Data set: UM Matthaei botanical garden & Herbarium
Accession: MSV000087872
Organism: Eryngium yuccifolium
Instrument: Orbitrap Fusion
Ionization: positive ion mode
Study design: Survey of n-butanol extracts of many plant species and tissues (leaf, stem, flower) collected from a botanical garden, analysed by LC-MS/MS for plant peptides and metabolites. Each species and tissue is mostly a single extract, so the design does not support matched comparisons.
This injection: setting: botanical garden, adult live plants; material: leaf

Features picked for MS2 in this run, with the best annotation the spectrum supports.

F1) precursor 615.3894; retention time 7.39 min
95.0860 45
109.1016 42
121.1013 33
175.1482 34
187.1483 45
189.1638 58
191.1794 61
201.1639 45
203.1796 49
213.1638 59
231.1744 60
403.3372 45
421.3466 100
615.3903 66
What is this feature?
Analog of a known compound (CC(=O)OCC1(C)C(OC(C)=O)CCC2(C)CC3CCC4=C(CC(=O)C5C4(C)CCC(OC(C)=O)C5(C)C)CC3(C)CC21); mass difference +15.9949, +O. (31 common, 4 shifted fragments) Likely C36H54O8, observed as [M+H]+. The link is tentative.
Fragment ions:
- 95.0860 C7H11+
- 109.1016 C8H13+
- 121.1013 C9H13+
- 175.1482 C13H19+
- 187.1483 C14H19+
- 189.1638 C14H21+
- 191.1794 C14H23+
- 201.1639 C15H21+
- 203.1796 C15H23+
- 213.1638 C16H21+
- 231.1744 C16H23O+
- 421.3466 C30H45O+
- 615.3903 precursor

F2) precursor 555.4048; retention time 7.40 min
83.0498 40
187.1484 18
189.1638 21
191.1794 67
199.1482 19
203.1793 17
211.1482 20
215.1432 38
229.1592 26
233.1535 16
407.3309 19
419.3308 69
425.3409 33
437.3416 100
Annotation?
Composition C35H55O5+; not identified further. Estimated probability 1.00.
Fragment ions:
- 83.0498 C5H7O+
- 187.1484 C14H19+
- 189.1638 C14H21+
- 191.1794 C14H23+
- 199.1482 C15H19+
- 203.1793 C15H23+
- 211.1482 C16H19+
- 215.1432 C15H19O+
- 229.1592 C16H21O+
- 233.1535 C15H21O2+
- 407.3309 C29H43O+
- 419.3308 C30H43O+
- 437.3416 C30H45O2+

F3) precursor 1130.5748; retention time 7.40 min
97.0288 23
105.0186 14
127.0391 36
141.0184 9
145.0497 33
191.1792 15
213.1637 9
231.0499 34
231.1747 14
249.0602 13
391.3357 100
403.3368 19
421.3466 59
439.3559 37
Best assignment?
Likely formula C55H84O23 ([M+NH4]+, ion C55H88NO23+). Estimated probability 0.91.
Fragment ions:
- 97.0288 C5H5O2+
- 105.0186 C3H5O4+
- 127.0391 C6H7O3+
- 141.0184 C6H5O4+
- 145.0497 C6H9O4+
- 191.1792 C14H23+
- 213.1637 C16H21+
- 231.0499 C9H11O7+
- 231.1747 C16H23O+
- 391.3357 C29H43+
- 403.3368 C30H43+
- 421.3466 C30H45O+

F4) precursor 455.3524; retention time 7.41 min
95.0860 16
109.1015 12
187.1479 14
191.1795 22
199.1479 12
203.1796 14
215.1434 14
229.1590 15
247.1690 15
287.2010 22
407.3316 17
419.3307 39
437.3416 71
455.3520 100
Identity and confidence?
Composition C30H47O3+; not identified further. Likely class: Prenol lipids. May be an in-source fragment. Estimated probability 1.00.
Fragment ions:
- 95.0860 C7H11+
- 109.1015 C8H13+
- 187.1479 C14H19+
- 191.1795 C14H23+
- 199.1479 C15H19+
- 203.1796 C15H23+
- 215.1434 C15H19O+
- 229.1590 C16H21O+
- 287.2010 C19H27O2+
- 407.3316 C29H43O+
- 419.3307 C30H43O+
- 437.3416 C30H45O2+
- 455.3520 precursor

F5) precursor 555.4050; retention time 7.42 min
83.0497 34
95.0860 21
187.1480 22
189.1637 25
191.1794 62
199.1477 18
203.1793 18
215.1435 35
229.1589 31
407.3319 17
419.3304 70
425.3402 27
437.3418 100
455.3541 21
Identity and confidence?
Likely formula C35H54O5 ([M+H]+, ion C35H55O5+). Likely class: Prenol lipids. Estimated probability 0.91.
Fragment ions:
- 83.0497 C5H7O+
- 95.0860 C7H11+
- 187.1480 C14H19+
- 189.1637 C14H21+
- 191.1794 C14H23+
- 203.1793 C15H23+
- 215.1435 C15H19O+
- 229.1589 C16H21O+
- 407.3319 C29H43O+
- 437.3418 C30H45O2+
- 455.3541 C30H47O3+

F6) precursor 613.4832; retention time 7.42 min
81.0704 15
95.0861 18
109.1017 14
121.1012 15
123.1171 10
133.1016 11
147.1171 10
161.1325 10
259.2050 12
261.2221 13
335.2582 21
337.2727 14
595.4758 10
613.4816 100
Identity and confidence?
Likely formula C39H64O5 ([M+H]+, ion C39H65O5+). Likely class: Glycerolipids. Estimated probability 0.97.
Fragment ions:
- 81.0704 C6H9+
- 95.0861 C7H11+
- 109.1017 C8H13+
- 121.1012 C9H13+
- 123.1171 C9H15+
- 133.1016 C10H13+
- 147.1171 C11H15+
- 161.1325 C12H17+
- 261.2221 C18H29O+
- 335.2582 C21H35O3+
- 595.4758 C39H63O4+
- 613.4816 precursor

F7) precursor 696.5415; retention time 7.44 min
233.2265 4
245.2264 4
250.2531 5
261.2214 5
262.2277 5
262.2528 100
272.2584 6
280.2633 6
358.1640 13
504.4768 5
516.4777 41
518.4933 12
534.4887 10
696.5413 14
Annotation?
Likely formula C40H73NO8 ([M+H]+, ion C40H74NO8+). Likely class: Sphingolipids. Estimated probability 0.94.
Fragment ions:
- 233.2265 C17H29+
- 245.2264 C18H29+
- 250.2531 C17H32N+
- 261.2214 C18H29O+
- 262.2528 C18H32N+
- 272.2584 C16H34NO2+
- 280.2633 C18H34NO+
- 358.1640 C17H26O8+•
- 516.4777 C34H62NO2+
- 518.4933 C34H64NO2+
- 534.4887 C34H64NO3+
- 696.5413 precursor

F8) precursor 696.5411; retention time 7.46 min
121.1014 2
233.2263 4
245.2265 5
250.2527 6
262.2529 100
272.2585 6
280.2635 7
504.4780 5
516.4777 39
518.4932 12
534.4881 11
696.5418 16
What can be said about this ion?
Likely formula C40H73NO8 ([M+H]+, ion C40H74NO8+). Likely class: Sphingolipids. Estimated probability 0.97.
Fragment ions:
- 233.2263 C17H29+
- 245.2265 C18H29+
- 250.2527 C17H32N+
- 262.2529 C18H32N+
- 272.2585 C16H34NO2+
- 280.2635 C18H34NO+
- 504.4780 C33H62NO2+
- 516.4777 C34H62NO2+
- 518.4932 C34H64NO2+
- 534.4881 C34H64NO3+
- 696.5418 precursor

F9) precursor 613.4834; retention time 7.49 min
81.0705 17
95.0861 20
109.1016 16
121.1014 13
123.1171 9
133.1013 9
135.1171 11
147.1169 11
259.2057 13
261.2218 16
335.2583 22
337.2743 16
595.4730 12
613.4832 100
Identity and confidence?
Likely formula C39H64O5 ([M+H]+, ion C39H65O5+). Likely class: Glycerolipids. Estimated probability 0.98.
Fragment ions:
- 81.0705 C6H9+
- 95.0861 C7H11+
- 109.1016 C8H13+
- 121.1014 C9H13+
- 123.1171 C9H15+
- 133.1013 C10H13+
- 135.1171 C10H15+
- 147.1169 C11H15+
- 259.2057 C18H27O+
- 261.2218 C18H29O+
- 335.2583 C21H35O3+
- 337.2743 C21H37O3+
- 595.4730 C39H63O4+
- 613.4832 precursor

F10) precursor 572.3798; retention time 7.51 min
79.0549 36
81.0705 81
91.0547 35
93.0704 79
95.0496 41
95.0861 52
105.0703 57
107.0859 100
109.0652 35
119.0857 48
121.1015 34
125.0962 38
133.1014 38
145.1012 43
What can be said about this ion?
Likely formula C30H50O9 ([M+NH4]+, ion C30H54NO9+). Estimated probability 0.96.
Fragment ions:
- 79.0549 C6H7+
- 81.0705 C6H9+
- 91.0547 C7H7+
- 93.0704 C7H9+
- 95.0496 C6H7O+
- 95.0861 C7H11+
- 105.0703 C8H9+
- 107.0859 C8H11+
- 109.0652 C7H9O+
- 119.0857 C9H11+
- 121.1015 C9H13+
- 125.0962 C8H13O+
- 133.1014 C10H13+
- 145.1012 C11H13+
Ranked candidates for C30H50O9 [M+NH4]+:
- CCC(O)C(C)C1OC1CC(C)(O)C=CC=C(C)C1OC(=O)CC(O)CCC(C)(O)C(OC(C)=O)CCC1C: 0.09
- CCC(O)C(C)(O)C1OC1CC(C)C=CC=C(C)C1OC(=O)CC(O)CCC(C)(O)C(OC(C)=O)CCC1C: 0.04
- CCC(O)C(C)C(O)C(O)CC(C)C=CC=C(C)C1OC(=O)CC(O)CCC(C)(O)C(OC(C)=O)C=CC1C: 0.03
- something else: 0.84

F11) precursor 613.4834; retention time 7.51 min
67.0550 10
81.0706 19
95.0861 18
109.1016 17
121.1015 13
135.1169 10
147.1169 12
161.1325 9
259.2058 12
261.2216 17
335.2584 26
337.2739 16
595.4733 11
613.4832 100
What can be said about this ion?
Likely formula C39H64O5 ([M+H]+, ion C39H65O5+). Likely class: Glycerolipids. Estimated probability 0.98.
Fragment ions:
- 67.0550 C5H7+
- 81.0706 C6H9+
- 95.0861 C7H11+
- 109.1016 C8H13+
- 121.1015 C9H13+
- 135.1169 C10H15+
- 147.1169 C11H15+
- 161.1325 C12H17+
- 259.2058 C18H27O+
- 261.2216 C18H29O+
- 335.2584 C21H35O3+
- 337.2739 C21H37O3+
- 595.4733 C39H63O4+
- 613.4832 precursor

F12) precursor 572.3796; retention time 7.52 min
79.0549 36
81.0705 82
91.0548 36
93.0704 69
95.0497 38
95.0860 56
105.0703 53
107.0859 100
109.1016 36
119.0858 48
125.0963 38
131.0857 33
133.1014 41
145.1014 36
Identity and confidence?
Likely formula C30H50O9 ([M+NH4]+, ion C30H54NO9+). Estimated probability 0.96.
Fragment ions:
- 79.0549 C6H7+
- 81.0705 C6H9+
- 91.0548 C7H7+
- 93.0704 C7H9+
- 95.0497 C6H7O+
- 95.0860 C7H11+
- 105.0703 C8H9+
- 107.0859 C8H11+
- 109.1016 C8H13+
- 119.0858 C9H11+
- 125.0963 C8H13O+
- 131.0857 C10H11+
- 133.1014 C10H13+
- 145.1014 C11H13+
Ranked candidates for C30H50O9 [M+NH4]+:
- CCC(O)C(C)C1OC1CC(C)(O)C=CC=C(C)C1OC(=O)CC(O)CCC(C)(O)C(OC(C)=O)CCC1C: 0.09
- CCC(O)C(C)(O)C1OC1CC(C)C=CC=C(C)C1OC(=O)CC(O)CCC(C)(O)C(OC(C)=O)CCC1C: 0.04
- CCC(O)C(C)C(O)C(O)CC(C)C=CC=C(C)C1OC(=O)CC(O)CCC(C)(O)C(OC(C)=O)C=CC1C: 0.03
- something else: 0.84

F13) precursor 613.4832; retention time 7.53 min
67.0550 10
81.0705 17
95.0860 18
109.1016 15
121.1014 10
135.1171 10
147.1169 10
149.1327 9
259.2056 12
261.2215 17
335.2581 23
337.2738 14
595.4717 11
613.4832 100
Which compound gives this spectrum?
Composition C39H65O5+; not identified further. Estimated probability 1.00.
Fragment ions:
- 67.0550 C5H7+
- 81.0705 C6H9+
- 95.0860 C7H11+
- 109.1016 C8H13+
- 121.1014 C9H13+
- 135.1171 C10H15+
- 147.1169 C11H15+
- 149.1327 C11H17+
- 259.2056 C18H27O+
- 261.2215 C18H29O+
- 335.2581 C21H35O3+
- 337.2738 C21H37O3+
- 595.4717 C39H63O4+
- 613.4832 precursor

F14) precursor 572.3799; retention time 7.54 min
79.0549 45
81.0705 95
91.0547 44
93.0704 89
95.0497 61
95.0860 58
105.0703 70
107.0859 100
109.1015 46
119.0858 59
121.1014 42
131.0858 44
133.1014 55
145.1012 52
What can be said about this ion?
Likely formula C30H50O9 ([M+NH4]+, ion C30H54NO9+). Estimated probability 0.96.
Fragment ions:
- 79.0549 C6H7+
- 81.0705 C6H9+
- 91.0547 C7H7+
- 93.0704 C7H9+
- 95.0497 C6H7O+
- 95.0860 C7H11+
- 105.0703 C8H9+
- 107.0859 C8H11+
- 109.1015 C8H13+
- 119.0858 C9H11+
- 121.1014 C9H13+
- 131.0858 C10H11+
- 133.1014 C10H13+
- 145.1012 C11H13+
Ranked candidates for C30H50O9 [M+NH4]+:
- CCC(O)C(C)C1OC1CC(C)(O)C=CC=C(C)C1OC(=O)CC(O)CCC(C)(O)C(OC(C)=O)CCC1C: 0.09
- CCC(O)C(C)(O)C1OC1CC(C)C=CC=C(C)C1OC(=O)CC(O)CCC(C)(O)C(OC(C)=O)CCC1C: 0.04
- CCC(O)C(C)C(O)C(O)CC(C)C=CC=C(C)C1OC(=O)CC(O)CCC(C)(O)C(OC(C)=O)C=CC1C: 0.03
- something else: 0.84

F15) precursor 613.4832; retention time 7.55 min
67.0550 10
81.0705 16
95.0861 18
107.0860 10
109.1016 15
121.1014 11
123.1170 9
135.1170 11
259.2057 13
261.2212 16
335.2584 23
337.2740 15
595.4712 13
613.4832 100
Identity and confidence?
Composition C39H65O5+; not identified further. Estimated probability 1.00.
Fragment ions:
- 67.0550 C5H7+
- 81.0705 C6H9+
- 95.0861 C7H11+
- 107.0860 C8H11+
- 109.1016 C8H13+
- 121.1014 C9H13+
- 123.1170 C9H15+
- 135.1170 C10H15+
- 259.2057 C18H27O+
- 261.2212 C18H29O+
- 335.2584 C21H35O3+
- 337.2740 C21H37O3+
- 613.4832 precursor

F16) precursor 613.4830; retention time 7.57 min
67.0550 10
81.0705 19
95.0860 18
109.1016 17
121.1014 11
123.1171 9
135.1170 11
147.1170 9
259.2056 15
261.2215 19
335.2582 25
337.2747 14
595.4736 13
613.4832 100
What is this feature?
Composition C39H65O5+; not identified further. Likely class: Glycerolipids. Estimated probability 1.00.
Fragment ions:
- 67.0550 C5H7+
- 81.0705 C6H9+
- 95.0860 C7H11+
- 109.1016 C8H13+
- 121.1014 C9H13+
- 123.1171 C9H15+
- 135.1170 C10H15+
- 147.1170 C11H15+
- 259.2056 C18H27O+
- 261.2215 C18H29O+
- 335.2582 C21H35O3+
- 337.2747 C21H37O3+
- 595.4736 C39H63O4+
- 613.4832 precursor

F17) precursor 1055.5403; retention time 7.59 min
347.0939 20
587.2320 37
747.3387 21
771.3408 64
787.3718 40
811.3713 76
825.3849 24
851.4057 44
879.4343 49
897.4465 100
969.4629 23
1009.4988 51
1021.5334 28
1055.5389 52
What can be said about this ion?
No annotation.

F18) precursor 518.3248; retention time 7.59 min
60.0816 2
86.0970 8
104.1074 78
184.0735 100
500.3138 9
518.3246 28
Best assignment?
Level 3: LPC 18:3 | C26H48NO7P | [M+H]+.
Fragment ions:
- 86.0970 C5H12N+
- 104.1074 C5H14NO+
- 184.0735 C5H15NO4P+
- 500.3138 C26H47NO6P+
- 518.3246 precursor

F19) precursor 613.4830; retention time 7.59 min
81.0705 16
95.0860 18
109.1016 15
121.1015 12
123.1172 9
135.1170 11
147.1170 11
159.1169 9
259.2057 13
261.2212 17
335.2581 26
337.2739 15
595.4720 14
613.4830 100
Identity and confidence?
Composition C39H65O5+; not identified further. Estimated probability 1.00.
Fragment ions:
- 81.0705 C6H9+
- 95.0860 C7H11+
- 109.1016 C8H13+
- 121.1015 C9H13+
- 123.1172 C9H15+
- 135.1170 C10H15+
- 147.1170 C11H15+
- 159.1169 C12H15+
- 259.2057 C18H27O+
- 261.2212 C18H29O+
- 335.2581 C21H35O3+
- 337.2739 C21H37O3+
- 595.4720 C39H63O4+
- 613.4830 precursor

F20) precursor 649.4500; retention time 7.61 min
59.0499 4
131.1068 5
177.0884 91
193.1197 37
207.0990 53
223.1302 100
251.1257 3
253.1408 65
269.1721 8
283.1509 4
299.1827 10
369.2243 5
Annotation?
No confident match or formula.

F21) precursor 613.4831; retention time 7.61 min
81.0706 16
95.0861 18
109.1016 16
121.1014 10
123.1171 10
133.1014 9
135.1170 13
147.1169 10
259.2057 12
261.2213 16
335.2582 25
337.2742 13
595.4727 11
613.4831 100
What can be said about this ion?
Composition C39H65O5+; not identified further. Likely class: Glycerolipids. Estimated probability 1.00.
Fragment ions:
- 81.0706 C6H9+
- 95.0861 C7H11+
- 109.1016 C8H13+
- 121.1014 C9H13+
- 123.1171 C9H15+
- 133.1014 C10H13+
- 135.1170 C10H15+
- 147.1169 C11H15+
- 259.2057 C18H27O+
- 261.2213 C18H29O+
- 335.2582 C21H35O3+
- 337.2742 C21H37O3+
- 595.4727 C39H63O4+
- 613.4831 precursor

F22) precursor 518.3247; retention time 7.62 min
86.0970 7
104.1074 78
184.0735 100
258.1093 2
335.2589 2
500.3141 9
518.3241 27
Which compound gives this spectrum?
Fragments are those of a lysophosphatidylcholine. Mass fits LPC 18:3, C26H48NO7P, as [M+H]+.
Fragment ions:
- 86.0970 C5H12N+
- 104.1074 C5H14NO+
- 184.0735 C5H15NO4P+
- 500.3141 C26H47NO6P+
- 518.3241 precursor

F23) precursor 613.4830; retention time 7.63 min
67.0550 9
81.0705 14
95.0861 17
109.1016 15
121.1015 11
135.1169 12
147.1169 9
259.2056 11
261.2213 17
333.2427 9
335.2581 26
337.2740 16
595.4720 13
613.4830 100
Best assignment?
Composition C39H65O5+; not identified further. Likely class: Glycerolipids. Estimated probability 1.00.
Fragment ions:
- 67.0550 C5H7+
- 81.0705 C6H9+
- 95.0861 C7H11+
- 109.1016 C8H13+
- 121.1015 C9H13+
- 135.1169 C10H15+
- 147.1169 C11H15+
- 259.2056 C18H27O+
- 261.2213 C18H29O+
- 333.2427 C21H33O3+
- 335.2581 C21H35O3+
- 337.2740 C21H37O3+
- 595.4720 C39H63O4+
- 613.4830 precursor

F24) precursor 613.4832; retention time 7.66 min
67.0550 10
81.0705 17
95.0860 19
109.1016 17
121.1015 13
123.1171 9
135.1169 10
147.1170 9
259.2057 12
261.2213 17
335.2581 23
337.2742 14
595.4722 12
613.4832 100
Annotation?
Composition C39H65O5+; not identified further. Likely class: Glycerolipids. Estimated probability 1.00.
Fragment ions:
- 67.0550 C5H7+
- 81.0705 C6H9+
- 95.0860 C7H11+
- 109.1016 C8H13+
- 121.1015 C9H13+
- 123.1171 C9H15+
- 135.1169 C10H15+
- 147.1170 C11H15+
- 259.2057 C18H27O+
- 261.2213 C18H29O+
- 335.2581 C21H35O3+
- 337.2742 C21H37O3+
- 595.4722 C39H63O4+
- 613.4832 precursor

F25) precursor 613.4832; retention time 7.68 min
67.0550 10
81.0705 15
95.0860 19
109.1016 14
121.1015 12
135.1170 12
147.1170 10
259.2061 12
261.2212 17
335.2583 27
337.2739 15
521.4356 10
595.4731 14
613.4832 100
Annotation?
Composition C39H65O5+; not identified further. Likely class: Glycerolipids. Estimated probability 1.00.
Fragment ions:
- 67.0550 C5H7+
- 81.0705 C6H9+
- 95.0860 C7H11+
- 109.1016 C8H13+
- 121.1015 C9H13+
- 135.1170 C10H15+
- 147.1170 C11H15+
- 259.2061 C18H27O+
- 261.2212 C18H29O+
- 335.2583 C21H35O3+
- 337.2739 C21H37O3+
- 521.4356 C36H57O2+
- 595.4731 C39H63O4+
- 613.4832 precursor

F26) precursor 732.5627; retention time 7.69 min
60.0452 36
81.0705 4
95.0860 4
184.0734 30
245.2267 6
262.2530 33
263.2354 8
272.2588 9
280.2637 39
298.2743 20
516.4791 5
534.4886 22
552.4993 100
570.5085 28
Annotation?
Likely formula C40H77NO10 ([M+H]+, ion C40H78NO10+). Likely class: Sphingolipids. Estimated probability 0.99.
Fragment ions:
- 60.0452 C2H6NO+
- 81.0705 C6H9+
- 95.0860 C7H11+
- 184.0734 C9H12O4+•
- 245.2267 C18H29+
- 262.2530 C18H32N+
- 272.2588 C16H34NO2+
- 280.2637 C18H34NO+
- 298.2743 C18H36NO2+
- 534.4886 C34H64NO3+
- 552.4993 C34H66NO4+

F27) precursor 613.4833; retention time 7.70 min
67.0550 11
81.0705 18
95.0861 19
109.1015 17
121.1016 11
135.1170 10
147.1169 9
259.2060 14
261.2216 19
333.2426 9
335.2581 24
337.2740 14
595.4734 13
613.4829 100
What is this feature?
Composition C39H65O5+; not identified further. Likely class: Glycerolipids. Estimated probability 1.00.
Fragment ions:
- 67.0550 C5H7+
- 81.0705 C6H9+
- 95.0861 C7H11+
- 109.1015 C8H13+
- 121.1016 C9H13+
- 135.1170 C10H15+
- 147.1169 C11H15+
- 259.2060 C18H27O+
- 261.2216 C18H29O+
- 333.2426 C21H33O3+
- 335.2581 C21H35O3+
- 337.2740 C21H37O3+
- 595.4734 C39H63O4+
- 613.4829 precursor

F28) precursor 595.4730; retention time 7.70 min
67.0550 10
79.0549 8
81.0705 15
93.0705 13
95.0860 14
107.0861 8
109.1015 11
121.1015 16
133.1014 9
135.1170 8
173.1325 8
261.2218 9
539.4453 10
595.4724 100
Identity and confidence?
Composition C39H63O4+; not identified further. Likely class: Glycerolipids. Estimated probability 1.00.
Fragment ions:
- 67.0550 C5H7+
- 79.0549 C6H7+
- 81.0705 C6H9+
- 93.0705 C7H9+
- 95.0860 C7H11+
- 107.0861 C8H11+
- 109.1015 C8H13+
- 121.1015 C9H13+
- 133.1014 C10H13+
- 135.1170 C10H15+
- 173.1325 C13H17+
- 261.2218 C18H29O+
- 595.4724 precursor

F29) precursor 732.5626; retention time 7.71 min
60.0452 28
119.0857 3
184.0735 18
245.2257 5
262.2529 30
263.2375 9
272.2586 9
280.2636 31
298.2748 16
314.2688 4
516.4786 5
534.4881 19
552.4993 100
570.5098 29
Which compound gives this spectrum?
Likely formula C40H77NO10 ([M+H]+, ion C40H78NO10+). Likely class: Sphingolipids. Estimated probability 0.99.
Fragment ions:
- 60.0452 C2H6NO+
- 184.0735 C9H12O4+•
- 262.2529 C18H32N+
- 263.2375 C18H31O+
- 272.2586 C16H34NO2+
- 280.2636 C18H34NO+
- 298.2748 C18H36NO2+
- 314.2688 C18H36NO3+
- 534.4881 C34H64NO3+
- 552.4993 C34H66NO4+
- 570.5098 C34H68NO5+

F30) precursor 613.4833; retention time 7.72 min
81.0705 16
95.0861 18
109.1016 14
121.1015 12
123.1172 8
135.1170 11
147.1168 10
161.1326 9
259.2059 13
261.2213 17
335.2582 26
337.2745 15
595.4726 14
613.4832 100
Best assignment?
Composition C39H65O5+; not identified further. Likely class: Glycerolipids. Estimated probability 1.00.
Fragment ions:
- 81.0705 C6H9+
- 95.0861 C7H11+
- 109.1016 C8H13+
- 121.1015 C9H13+
- 123.1172 C9H15+
- 135.1170 C10H15+
- 147.1168 C11H15+
- 161.1326 C12H17+
- 259.2059 C18H27O+
- 261.2213 C18H29O+
- 335.2582 C21H35O3+
- 337.2745 C21H37O3+
- 595.4726 C39H63O4+
- 613.4832 precursor

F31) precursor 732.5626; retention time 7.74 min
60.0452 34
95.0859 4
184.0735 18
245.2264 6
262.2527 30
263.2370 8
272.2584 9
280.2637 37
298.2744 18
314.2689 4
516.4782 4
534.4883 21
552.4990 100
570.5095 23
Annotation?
Likely formula C40H77NO10 ([M+H]+, ion C40H78NO10+). Likely class: Sphingolipids. Estimated probability 0.99.
Fragment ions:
- 60.0452 C2H6NO+
- 184.0735 C9H12O4+•
- 245.2264 C18H29+
- 263.2370 C18H31O+
- 272.2584 C16H34NO2+
- 280.2637 C18H34NO+
- 298.2744 C18H36NO2+
- 534.4883 C34H64NO3+
- 552.4990 C34H66NO4+
- 570.5095 C34H68NO5+

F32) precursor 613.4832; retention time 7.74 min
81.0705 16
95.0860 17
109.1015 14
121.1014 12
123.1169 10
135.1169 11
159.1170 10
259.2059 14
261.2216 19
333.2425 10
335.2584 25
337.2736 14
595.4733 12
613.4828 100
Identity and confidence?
Composition C39H65O5+; not identified further. Likely class: Glycerolipids. Estimated probability 1.00.
Fragment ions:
- 81.0705 C6H9+
- 95.0860 C7H11+
- 109.1015 C8H13+
- 121.1014 C9H13+
- 123.1169 C9H15+
- 135.1169 C10H15+
- 159.1170 C12H15+
- 259.2059 C18H27O+
- 261.2216 C18H29O+
- 333.2425 C21H33O3+
- 335.2584 C21H35O3+
- 337.2736 C21H37O3+
- 595.4733 C39H63O4+
- 613.4828 precursor

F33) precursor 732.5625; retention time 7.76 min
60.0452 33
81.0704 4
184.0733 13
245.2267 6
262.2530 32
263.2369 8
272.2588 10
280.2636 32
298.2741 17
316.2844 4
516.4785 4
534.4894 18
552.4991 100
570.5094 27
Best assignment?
Likely formula C40H77NO10 ([M+H]+, ion C40H78NO10+). Likely class: Sphingolipids. Estimated probability 0.99.
Fragment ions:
- 60.0452 C2H6NO+
- 184.0733 C9H12O4+•
- 245.2267 C18H29+
- 262.2530 C18H32N+
- 263.2369 C18H31O+
- 272.2588 C16H34NO2+
- 280.2636 C18H34NO+
- 298.2741 C18H36NO2+
- 534.4894 C34H64NO3+
- 552.4991 C34H66NO4+
- 570.5094 C34H68NO5+
